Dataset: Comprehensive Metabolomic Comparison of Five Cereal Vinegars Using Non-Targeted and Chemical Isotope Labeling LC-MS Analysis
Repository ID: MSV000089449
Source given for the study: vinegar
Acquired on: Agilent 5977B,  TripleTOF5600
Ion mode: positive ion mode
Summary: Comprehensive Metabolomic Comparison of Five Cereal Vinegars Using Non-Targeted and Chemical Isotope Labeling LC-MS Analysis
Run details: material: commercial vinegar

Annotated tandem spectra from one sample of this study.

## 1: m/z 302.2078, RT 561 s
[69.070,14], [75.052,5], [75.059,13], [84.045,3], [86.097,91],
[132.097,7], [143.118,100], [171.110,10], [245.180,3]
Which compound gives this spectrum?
Ion C14H28N3O4+, likely [M+H]+ of C14H27N3O4; structure open.
Structure candidates for C14H27N3O4 [M+H]+, most likely first: Gly-Ile-Ile, CCC(C)C(NC(=O)C(NC(=O)CN)C(C)CC)C(=O)O 0.17; Gly-Leu-Ile, CCC(C)C(NC(=O)C(CC(C)C)NC(=O)CN)C(=O)O 0.05; Gly-Ile-Leu, CCC(C)C(NC(=O)CN)C(=O)NC(CC(C)C)C(=O)O 0.04; not listed 0.74
Peak formulas, by exact mass: m/z 143.118 C7H15N2O+; m/z 86.097 C5H12N+; m/z 69.070 C5H9+

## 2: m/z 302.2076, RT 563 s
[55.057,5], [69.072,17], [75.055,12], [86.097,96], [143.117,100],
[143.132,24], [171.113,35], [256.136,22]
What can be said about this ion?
Ion C14H28N3O4+, likely [M+H]+ of C14H27N3O4; structure open.
Structure candidates for C14H27N3O4 [M+H]+, most likely first: Gly-Ile-Ile, CCC(C)C(NC(=O)C(NC(=O)CN)C(C)CC)C(=O)O 0.17; Gly-Leu-Ile, CCC(C)C(NC(=O)C(CC(C)C)NC(=O)CN)C(=O)O 0.05; Gly-Ile-Leu, CCC(C)C(NC(=O)CN)C(=O)NC(CC(C)C)C(=O)O 0.04; not listed 0.74
Peak formulas, by exact mass: m/z 171.113 C8H15N2O2+; m/z 143.117 C7H15N2O+; m/z 86.097 C5H12N+; m/z 75.055 C2H7N2O+

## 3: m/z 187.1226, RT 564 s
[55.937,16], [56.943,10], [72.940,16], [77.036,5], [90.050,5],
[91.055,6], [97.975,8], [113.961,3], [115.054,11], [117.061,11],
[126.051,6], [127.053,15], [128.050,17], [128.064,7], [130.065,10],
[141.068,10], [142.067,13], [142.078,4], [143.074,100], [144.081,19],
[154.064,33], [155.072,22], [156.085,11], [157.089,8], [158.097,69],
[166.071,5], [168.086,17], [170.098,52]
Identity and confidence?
Ion C12H15N2+, likely [M+H]+ of C12H14N2; structure open.
Structure candidates for C12H14N2 [M+H]+, most likely first: Tetrahydroharman, CC1NCCc2c1[nH]c1ccccc21 0.36; 1-methyl-2,3,4,5-tetrahydro-1H-pyrido[4,3-b]indole, CC1NCCc2[nH]c3ccccc3c21 0.06; not listed 0.58
Peak formulas, by exact mass: m/z 158.097 C11H12N+; m/z 144.081 C10H10N+; m/z 143.074 C10H9N+•; m/z 130.065 C9H8N+; m/z 128.050 C9H6N+; m/z 127.053 C10H7+; m/z 115.054 C9H7+; m/z 91.055 C7H7+

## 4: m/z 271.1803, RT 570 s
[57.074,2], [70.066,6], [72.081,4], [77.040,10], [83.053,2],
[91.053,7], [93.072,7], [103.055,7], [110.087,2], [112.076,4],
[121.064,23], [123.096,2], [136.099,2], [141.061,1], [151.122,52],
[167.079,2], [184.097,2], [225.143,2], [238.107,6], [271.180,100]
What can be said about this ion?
Composition C17H23N2O+; not identified further.
Peak formulas, by exact mass: m/z 271.180 C17H23N2O+ (precursor); m/z 151.122 C9H15N2+; m/z 121.064 C8H9O+; m/z 112.076 C6H10NO+; m/z 103.055 C8H7+; m/z 91.053 C7H7+; m/z 72.081 C4H10N+; m/z 70.066 C4H8N+

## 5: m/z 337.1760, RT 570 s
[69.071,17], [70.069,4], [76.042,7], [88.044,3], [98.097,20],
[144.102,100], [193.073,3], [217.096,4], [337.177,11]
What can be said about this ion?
Ion C17H25N2O5+, likely [M+H]+ of C17H24N2O5; structure open.
Structure candidates for C17H24N2O5 [M+H]+, most likely first: CCC(C)C(NCC(=O)O)C(=O)NC(Cc1ccccc1)C(=O)O (in silico) 0.16; not listed 0.84
Peak formulas, by exact mass: m/z 337.177 C17H25N2O5+ (precursor); m/z 144.102 C7H14NO2+; m/z 98.097 C6H12N+

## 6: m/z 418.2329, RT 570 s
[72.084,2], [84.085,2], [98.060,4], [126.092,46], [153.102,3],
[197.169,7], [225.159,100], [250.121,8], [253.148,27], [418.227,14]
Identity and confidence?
Composition C22H32N3O5+; not identified further. Another ion of the same compound would help confirm this.
Peak formulas, by exact mass: m/z 253.148 C17H19NO+•; m/z 225.159 C12H21N2O2+; m/z 126.092 C7H12NO+

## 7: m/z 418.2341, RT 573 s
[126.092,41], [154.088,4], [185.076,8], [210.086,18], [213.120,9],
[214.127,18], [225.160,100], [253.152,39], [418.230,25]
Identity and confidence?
Composition C22H32N3O5+; not identified further. Another ion of the same compound would help confirm this.
Peak formulas, by exact mass: m/z 418.230 C22H32N3O5+ (precursor); m/z 225.160 C12H21N2O2+; m/z 126.092 C7H12NO+

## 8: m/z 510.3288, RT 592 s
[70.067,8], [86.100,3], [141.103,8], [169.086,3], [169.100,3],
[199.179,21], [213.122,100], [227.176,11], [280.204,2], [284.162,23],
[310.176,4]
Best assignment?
Ion C25H44N5O6+, likely [M+H]+ of C25H43N5O6; structure open. Likely class: Polypeptides.
Peak formulas, by exact mass: m/z 227.176 C12H23N2O2+; m/z 141.103 C7H13N2O+
